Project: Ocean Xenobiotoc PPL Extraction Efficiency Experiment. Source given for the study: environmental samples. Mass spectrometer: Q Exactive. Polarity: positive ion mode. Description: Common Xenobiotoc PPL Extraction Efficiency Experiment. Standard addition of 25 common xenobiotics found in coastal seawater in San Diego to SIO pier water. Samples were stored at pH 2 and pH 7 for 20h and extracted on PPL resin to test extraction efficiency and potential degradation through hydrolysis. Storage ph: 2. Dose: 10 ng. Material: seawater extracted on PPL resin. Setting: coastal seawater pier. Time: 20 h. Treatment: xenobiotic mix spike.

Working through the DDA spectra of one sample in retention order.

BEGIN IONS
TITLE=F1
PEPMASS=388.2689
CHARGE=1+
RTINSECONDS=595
81.0705 22 C6H9+
93.0704 15 C7H9+
95.0860 28 C7H11+
107.0859 15 C8H11+
109.1015 19 C8H13+
121.1013 35
133.1012 15
201.1638 15 C15H21+
225.1639 23 C17H21+
243.1743 40 C17H23O+
254.2478 15 C16H32NO+
255.2510 43
261.1848 100 C17H25O2+
271.1686 16
275.2002 26 C18H27O2+
289.1797 34 C18H25O3+ (C2H13NO3 lost)
307.1902 88 C18H27O4+ (C2H11NO2 lost)
339.2165 15 C19H31O5+ (CH7NO lost)
END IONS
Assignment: Ion C20H38NO6+, likely [M+NH4]+ of C20H34O6; structure open.

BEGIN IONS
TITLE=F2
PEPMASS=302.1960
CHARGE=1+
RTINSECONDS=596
95.0860 11 C7H11+
101.0237 12 C4H5O3+
111.0807 19 C7H11O+
139.0753 12 C8H11O2+
141.0910 17 C8H13O2+
151.0754 19 C9H11O2+
167.1067 67 C10H15O2+
169.0859 47 C9H13O3+
179.1431 29 C12H19O+
197.1536 28 C12H21O2+
207.1380 21 C13H19O2+ (C2H9NO3 lost)
207.1741 12 C14H23O+ (CH5NO4 lost)
211.1328 58 C12H19O3+ (C3H9NO2 lost)
225.1485 66 C13H21O3+ (C2H7NO2 lost)
235.1691 27
253.1434 100 C14H21O4+ (CH7NO lost)
253.1795 16
267.1590 60 C15H23O4+ (H2O + NH3 lost)
END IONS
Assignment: The ion is C15H28NO5+.

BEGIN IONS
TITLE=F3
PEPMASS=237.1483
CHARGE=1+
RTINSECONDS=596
81.0705 10 C6H9+
93.0704 8 C7H9+
95.0860 11 C7H11+
107.0859 12 C8H11+
109.1014 9 C8H13+
119.0858 7 C9H11+
121.1013 13
123.0806 8 C8H11O+
127.0755 16
135.0805 14 C9H11O+
149.0962 7 C10H13O+ (C4H8O2 lost)
153.0910 48 C9H13O2+ (C5H8O lost)
173.1325 16 C13H17+ (CH2O2 + H2O lost)
175.1481 11 C13H19+ (CH2O3 lost)
191.1430 11 C13H19O+ (CH2O2 lost)
209.1535 22 C13H21O2+ (CO lost)
219.1379 30 C14H19O2+ (H2O lost)
237.1484 100 C14H21O3+ precursor
END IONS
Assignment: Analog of Terrecyclic Acid (C=C1C(=O)CC2C3CCC(C(=O)O)C12CC3(C)C); mass difference -12.0000, -C. 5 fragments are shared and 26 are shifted. Ion C14H21O3+, neutral C14H20O3. The formula is firmer than the structure.

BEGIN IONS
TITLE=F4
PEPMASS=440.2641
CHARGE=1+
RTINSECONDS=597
81.0704 5 C6H9+
83.0861 6 C6H11+
95.0860 6 C7H11+
107.0856 5 C8H11+
109.1015 5 C8H13+
113.0600 24 C6H9O2+
115.0756 14 C6H11O2+
119.0858 5 C9H11+
121.1011 5
133.1013 5
181.1223 7 C11H17O2+
191.1073 5 C12H15O2+
209.1163 5
265.1797 100 C16H25O3+
339.1798 12
349.2372 68 C21H33O4+ (C2H5NO3 lost)
423.2385 6 C23H35O7+ (NH3 lost)
440.2589 10
END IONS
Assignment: Best ion formula, uncertain: C23H38NO7+.

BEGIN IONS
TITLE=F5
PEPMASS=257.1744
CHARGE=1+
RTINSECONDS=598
81.0704 62 C6H9+
83.0860 42 C6H11+
93.0703 12 C7H9+
95.0859 100 C7H11+
97.1015 36 C7H13+
107.0858 13 C8H11+
109.1014 70 C8H13+
111.1170 18 C8H15+
119.0857 12 C9H11+
121.1013 29
123.1169 31 C9H15+
133.1012 13
137.1324 16 C10H17+
147.1167 15 C11H15+
175.1480 18 C13H19+ (CH6O4 lost)
193.1950 19
203.1792 22
257.1743 16 C14H25O4+ precursor
END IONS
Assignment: The ion is C14H25O4+. Likely class: Fatty Acyls.

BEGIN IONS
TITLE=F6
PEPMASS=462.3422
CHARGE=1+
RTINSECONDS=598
86.0970 4
104.1074 100 C5H14NO+
132.1020 19 C6H14NO2+
462.3427 88 C24H48NO7+ precursor
END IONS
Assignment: The ion is C24H48NO7+.

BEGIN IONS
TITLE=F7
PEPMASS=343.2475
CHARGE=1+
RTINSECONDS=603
81.0705 100 C6H9+
83.0861 32 C6H11+
93.0704 41 C7H9+
95.0860 100 C7H11+
107.0859 42 C8H11+
109.1015 70 C8H13+
121.1014 63
123.1170 35 C9H15+
133.1013 36
135.1169 41 C10H15+
229.1950 32 C17H25+
247.2056 39 C17H27O+ (C2H8O4 lost)
265.2162 38 C17H29O2+ (C2H6O3 lost)
275.2004 82 C18H27O2+ (CH8O3 lost)
279.2315 32 C18H31O2+ (CH2O2 + H2O lost)
280.1989 59
293.2109 93 C18H29O3+ (CH6O2 lost)
307.2632 66
END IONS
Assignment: Ion C19H35O5+, likely [M+H]+ of C19H34O5; structure open.

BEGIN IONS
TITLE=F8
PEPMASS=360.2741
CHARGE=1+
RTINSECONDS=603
81.0705 55 C6H9+
93.0704 18 C7H9+
95.0860 55 C7H11+
107.0859 19 C8H11+
109.1015 39 C8H13+
121.1014 33
123.1170 28 C9H15+
133.1013 22
135.1169 25 C10H15+
147.1169 19 C11H15+
149.1325 17 C11H17+
229.1953 39 C17H25+
247.2056 48 C17H27O+
265.2161 45 C17H29O2+ (C2H9NO3 lost)
275.2005 59 C18H27O2+ (CH11NO3 lost)
279.2317 62 C18H31O2+ (CH7NO3 lost)
293.2109 100 C18H29O3+ (CH9NO2 lost)
325.2372 41 C19H33O4+ (H2O + NH3 lost)
END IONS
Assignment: Ion C19H38NO5+, likely [M+NH4]+ of C19H34O5; structure open.

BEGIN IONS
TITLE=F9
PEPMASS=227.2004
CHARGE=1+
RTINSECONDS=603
79.0549 13 C6H7+
81.0705 49 C6H9+
83.0861 27 C6H11+
85.0654 26 C5H9O+
93.0704 29 C7H9+
95.0860 81 C7H11+
97.1017 21 C7H13+
107.0859 33 C8H11+
109.1016 67 C8H13+
111.0808 12 C7H11O+
121.1014 33
123.1170 12 C9H15+
135.1169 43
139.1118 10 C9H15O+ (C5H12O lost)
149.1325 21 C11H17+ (C3H10O2 lost)
177.1638 14 C13H21+ (CH6O2 lost)
191.1795 26 C14H23+ (2 H2O lost)
227.2004 100 C14H27O2+ precursor
END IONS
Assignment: Ion C14H27O2+, likely [M+H]+ of C14H26O2; structure open.

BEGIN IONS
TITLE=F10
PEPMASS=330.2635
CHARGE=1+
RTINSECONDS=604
81.0705 47 C6H9+
93.0704 19 C7H9+
95.0860 72 C7H11+
97.1017 16 C7H13+
107.0859 19 C8H11+
109.1015 58 C8H13+
121.1014 69
123.1170 27 C9H15+
135.1169 100 C10H15+
139.1118 34 C9H15O+
203.1277 17 C10H19O4+
217.1951 83 C16H25+
235.2056 41 C16H27O+ (C2H9NO3 lost)
263.2005 38 C17H27O2+ (CH9NO2 lost)
267.2318 40 C17H31O2+ (CH5NO2 lost)
277.2162 27 C18H29O2+ (2 H2O + NH3 lost)
281.2109 37 C17H29O3+ (CH7NO lost)
295.2267 93 C18H31O3+ (H2O + NH3 lost)
END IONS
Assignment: Ion C18H36NO4+, likely [M+NH4]+ of C18H32O4; structure open.

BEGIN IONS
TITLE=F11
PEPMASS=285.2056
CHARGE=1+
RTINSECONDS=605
81.0704 5 C6H9+
91.0546 4
95.0860 6 C7H11+
109.1015 5 C8H13+
119.0857 8 C9H11+
123.0806 6 C8H11O+
133.1012 20
137.0961 4 C9H13O+
147.1168 7 C11H15+
151.1117 6 C10H15O+
189.1637 33 C14H21+ (C2H8O4 lost)
199.1481 6 C15H19+ (CH10O4 lost)
207.1743 13 C14H23O+ (C2H6O3 lost)
217.1586 14 C15H21O+ (CH8O3 lost)
235.1691 100 C15H23O2+ (CH6O2 lost)
253.1796 23 C15H25O3+ (CH4O lost)
267.1954 8 C16H27O3+ (H2O lost)
271.1901 7 C15H27O4+ (CH2 lost)
END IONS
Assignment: Ion C16H29O4+, likely [M+H]+ of C16H28O4; structure open.

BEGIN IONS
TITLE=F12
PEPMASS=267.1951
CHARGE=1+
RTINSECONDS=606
81.0704 31 C6H9+
95.0860 42 C7H11+
107.0859 23 C8H11+
109.1015 30 C8H13+
119.0857 32 C9H11+
121.1014 21
123.0806 20 C8H11O+
123.1169 19 C9H15+
133.1012 40
137.0961 23 C9H13O+
147.1168 26 C11H15+
179.1429 23 C12H19O+ (C4H8O2 lost)
189.1637 35 C14H21+ (C2H6O3 lost)
193.1222 72 C12H17O2+ (C4H10O lost)
207.1742 24 C14H23O+ (C2H4O2 lost)
217.1587 21 C15H21O+ (CH6O2 lost)
235.1691 100 C15H23O2+ (CH4O lost)
267.1954 43 C16H27O3+ precursor
END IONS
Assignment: The ion is C16H27O3+.

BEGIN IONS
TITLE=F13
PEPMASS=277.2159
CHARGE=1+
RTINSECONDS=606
81.0705 19 C6H9+
93.0703 17 C7H9+
95.0860 24 C7H11+
107.0859 17 C8H11+
109.1015 20 C8H13+
119.0858 9 C9H11+
121.1013 16
133.1013 12
135.1168 11 C10H15+
149.1325 10 C11H17+
165.1274 16 C11H17O+
179.1430 16 C12H19O+ (C6H10O lost)
193.1587 11 C13H21O+ (C5H8O lost)
231.2105 17 C17H27+ (CH2O2 lost)
245.1534 11
249.2212 49 C17H29O+ (CO lost)
259.1691 20
277.2159 100 C18H29O2+ precursor
END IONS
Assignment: The ion is C18H29O2+. Possibly an in-source product of F10.

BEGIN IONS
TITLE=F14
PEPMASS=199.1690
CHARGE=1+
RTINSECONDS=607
79.0548 15 C6H7+
81.0704 50 C6H9+
83.0861 100 C6H11+
93.0704 37 C7H9+
95.0860 42 C7H11+
97.0652 30 C6H9O+
97.1016 97 C7H13+
101.0601 19 C5H9O2+ (C7H14 lost)
107.0859 70 C8H11+ (C4H12O2 lost)
109.1015 24 C8H13+ (C4H10O2 lost)
111.0807 27 C7H11O+ (C5H12O lost)
111.1171 16 C8H15+ (C4H8O2 lost)
121.1013 43
123.1170 15 C9H15+ (C3H8O2 lost)
125.0962 27 C8H13O+ (C4H10O lost)
135.1169 28 C10H15+ (C2H8O2 lost)
163.1480 94 C12H19+ (2 H2O lost)
181.1586 47 C12H21O+ (H2O lost)
END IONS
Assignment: [M+H]+ of C12H22O2: 5-Dodecanolide, CCCCCCCC1CCCC(=O)O1, or an isomer much like it. Likely class: Lactones.
Possible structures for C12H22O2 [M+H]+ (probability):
- 35% 5-Dodecanolide, CCCCCCCC1CCCC(=O)O1
- 5% gamma-Dodecalactone, CCCCCCCCC1CCC(=O)O1
- 5% 7-Hexyloxepan-2-one, CCCCCCC1CCCCC(=O)O1
- 55% other

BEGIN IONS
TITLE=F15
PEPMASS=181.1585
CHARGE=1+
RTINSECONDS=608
79.0548 21 C6H7+
81.0705 34 C6H9+
83.0497 27 C5H7O+ (C7H14 lost)
83.0861 26 C6H11+ (C6H10O lost)
93.0704 33 C7H9+ (C5H12O lost)
95.0860 26 C7H11+ (C5H10O lost)
97.0652 25 C6H9O+ (C6H12 lost)
97.1016 26 C7H13+ (C5H8O lost)
107.0859 48 C8H11+ (C4H10O lost)
109.1015 15 C8H13+ (C4H8O lost)
111.0807 20 C7H11O+ (C5H10 lost)
121.1013 45
125.0962 21 C8H13O+ (C4H8 lost)
135.1168 31 C10H15+ (C2H6O lost)
139.1118 10 C9H15O+ (C3H6 lost)
163.1118 12
163.1481 48 C12H19+ (H2O lost)
181.1586 100 C12H21O+ precursor
END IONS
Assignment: The ion is C12H21O+. Co-elutes with F14, which gives this ion as a fragment: possibly formed in the source.

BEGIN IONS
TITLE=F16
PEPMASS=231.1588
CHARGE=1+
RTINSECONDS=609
79.0548 9 C6H7+
81.0705 14 C6H9+
83.0861 8 C6H11+
93.0704 18 C7H9+
95.0860 14 C7H11+
97.0652 21 C6H9O+
107.0859 22 C8H11+
109.1015 7 C8H13+
111.0808 6 C7H11O+
111.1171 5 C8H15+
121.1014 12
135.1169 100 C10H15+ (C2H8O4 lost)
145.1012 12 C11H13+ (CH10O4 lost)
153.1274 69 C10H17O+ (C2H6O3 lost)
163.1116 21 C11H15O+ (CH8O3 lost)
181.1222 6 C11H17O2+ (CH6O2 lost)
185.1532 6 C11H21O2+ (CH2O2 lost)
231.1581 40 C12H23O4+ precursor
END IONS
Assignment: The ion is C12H23O4+.

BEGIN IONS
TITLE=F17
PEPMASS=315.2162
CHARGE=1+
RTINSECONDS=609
81.0705 15 C6H9+
93.0704 12 C7H9+
95.0860 20 C7H11+
97.0652 12 C6H9O+
107.0859 10 C8H11+
109.1015 13 C8H13+
113.0600 10 C6H9O2+
121.1014 17
125.0598 9 C7H9O2+
131.0856 8 C10H11+
163.1481 11 C12H19+
181.1586 58 C12H21O+
187.1118 11
187.1480 11 C14H19+
223.1690 17 C14H23O2+ (C3H8O3 lost)
233.1536 11 C15H21O2+ (C2H10O3 lost)
251.1639 49 C15H23O3+ (C2H8O2 lost)
269.1744 100 C15H25O4+ (C2H6O lost)
END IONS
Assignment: Ion C17H31O5+, likely [M+H]+ of C17H30O5; structure open.

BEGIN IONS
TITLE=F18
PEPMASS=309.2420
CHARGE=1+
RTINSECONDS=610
81.0705 45 C6H9+
83.0861 23 C6H11+
93.0704 31 C7H9+
95.0860 59 C7H11+
107.0859 33 C8H11+
109.1015 41 C8H13+
119.0857 24 C9H11+
121.1013 37
123.1170 21 C9H15+
133.1013 31
135.1169 21 C10H15+
137.0961 19 C9H13O+
147.1169 22 C11H15+
193.1222 29 C12H17O2+
277.1801 23
291.1960 31
291.2321 100 C19H31O2+ (H2O lost)
309.2427 94 C19H33O3+ precursor
END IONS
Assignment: Level 3: related to the [M+H]+ ion of b-Caryophyllene oxide, C=C1CCC2OC2(C)CCC2C1CC2(C)C, with +C4H8O2 (+88.0524 Da). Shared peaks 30, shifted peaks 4. Likely C19H32O3, observed as [M+H]+. The scaffold is a hypothesis.

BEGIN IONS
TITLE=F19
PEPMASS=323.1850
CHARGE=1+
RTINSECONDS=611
81.0705 15 C6H9+
83.0861 11 C6H11+
95.0860 18 C7H11+
97.0652 16 C6H9O+
109.1015 14 C8H13+
115.0392 13 C5H7O3+
121.1014 16
151.0390 13 C8H7O3+
189.1273 14 C13H17O+
203.1429 12 C14H19O+
207.1015 42 C12H15O3+
231.1379 33 C15H19O2+ (C3H8O3 lost)
239.1275 23 C13H19O4+ (C5H8O lost)
245.1537 12 C16H21O2+ (C2H6O3 lost)
263.1641 90 C16H23O3+ (C2H4O2 lost)
291.1590 100 C17H23O4+ (CH4O lost)
305.2111 11
323.1846 39 C18H27O5+ precursor
END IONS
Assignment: Ion C18H27O5+, likely [M+H]+ of C18H26O5; structure open.

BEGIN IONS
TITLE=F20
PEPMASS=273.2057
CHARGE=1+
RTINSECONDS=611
79.0548 11 C6H7+
81.0705 45 C6H9+
83.0861 23 C6H11+
93.0704 22 C7H9+
95.0860 69 C7H11+
97.0652 19 C6H9O+
97.1016 29 C7H13+
107.0859 34 C8H11+
109.1015 26 C8H13+
111.0807 15 C7H11O+
111.1171 12 C8H15+
121.1013 69
135.1168 31 C10H15+
177.1637 100 C13H21+ (C2H8O4 lost)
187.1481 41 C14H19+ (CH10O4 lost)
195.1743 58 C13H23O+ (C2H6O3 lost)
223.1692 12 C14H23O2+ (CH6O2 lost)
273.2067 78 C15H29O4+ precursor
END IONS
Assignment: Ion C15H29O4+, likely [M+H]+ of C15H28O4; structure open. Likely class: Fatty Acyls.
Possible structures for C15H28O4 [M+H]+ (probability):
- 43% 14-methoxy-14-oxotetradecanoic acid, COC(=O)CCCCCCCCCCCCC(=O)O
- 6% Pentadecanedioic acid, O=C(O)CCCCCCCCCCCCCC(=O)O
- 51% other
